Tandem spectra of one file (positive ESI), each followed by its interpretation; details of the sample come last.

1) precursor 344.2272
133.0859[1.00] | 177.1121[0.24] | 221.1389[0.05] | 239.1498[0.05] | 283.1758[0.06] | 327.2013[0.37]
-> [M+NH4]+ of C14H30O8: heptaethylene glycol, OCCOCCOCCOCCOCCOCCOCCO. Likely class: Organooxygen compounds. Retention time: 3.0 min.
Structure candidates for C14H30O8 [M+NH4]+, most likely first: heptaethylene glycol, OCCOCCOCCOCCOCCOCCOCCO: 99% | not listed: 1%
Peak formulas, by exact mass: 133.0859 = C6H13O3+ (piece *CCOCCOCCO) | 177.1121 = C8H17O4+ (piece *CCOCCOCCOCCO) | 239.1498 = C10H23O6+ (piece *OCCOCCOCCOCCOCCO) | 283.1758 = C12H27O7+ (piece *OCCOCCOCCOCCOCCOCCO) | 327.2013 = C14H31O8+

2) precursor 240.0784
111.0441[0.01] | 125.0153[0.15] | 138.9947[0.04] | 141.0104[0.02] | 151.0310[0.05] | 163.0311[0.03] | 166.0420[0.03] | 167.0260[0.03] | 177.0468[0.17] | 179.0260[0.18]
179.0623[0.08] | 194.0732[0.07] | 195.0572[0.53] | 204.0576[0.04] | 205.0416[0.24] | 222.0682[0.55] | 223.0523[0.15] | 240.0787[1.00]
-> C12H15ClNO2+; most likely C12H14ClNO2 as [M+H]+. No structure assigned. Likely class: Benzene and substituted derivatives. Retention time: 3.7 min.
Structure candidates for C12H14ClNO2 [M+H]+, most likely first: Hydroxynorketamine, NC1(c2ccccc2Cl)CCCC(O)C1=O: 50% | 2-amino-2-(2-chlorophenyl)-5-hydroxycyclohexan-1-one, NC1(c2ccccc2Cl)CCC(O)CC1=O: 5% | not listed: 45%
Peak formulas, by exact mass: 125.0153 = C7H6Cl+ | 138.9947 = C7H4ClO+ | 151.0310 = C9H8Cl+ | 163.0311 = C10H8Cl+ | 166.0420 = C9H9ClN+ | 167.0260 = C9H8ClO+ | 177.0468 = C11H10Cl+ | 179.0260 = C10H8ClO+ | 179.0623 = C11H12Cl+ | 194.0732 = C11H13ClN+ | 195.0572 = C11H12ClO+ | 204.0576 = C12H11ClN+ | 205.0416 = C12H10ClO+ | 222.0682 = C12H13ClNO+ | 223.0523 = C12H12ClO2+ | 240.0787 = C12H15ClNO2+ precursor

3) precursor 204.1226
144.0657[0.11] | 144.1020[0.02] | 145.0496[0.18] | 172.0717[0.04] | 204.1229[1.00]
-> Ion formula C9H18NO4+; adduct and structure open. Retention time: 2.9 min.
Peak formulas, by exact mass: 144.0657 = C6H10NO3+ | 144.1020 = C7H14NO2+ | 145.0496 = C6H9O4+ | 204.1229 = C9H18NO4+ precursor

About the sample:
Sample origin: Papio anubis
MS platform: LTQ Orbitrap Velos (Thermo Scientific)
Sample metadata: material: fetal cardiac tissue
Data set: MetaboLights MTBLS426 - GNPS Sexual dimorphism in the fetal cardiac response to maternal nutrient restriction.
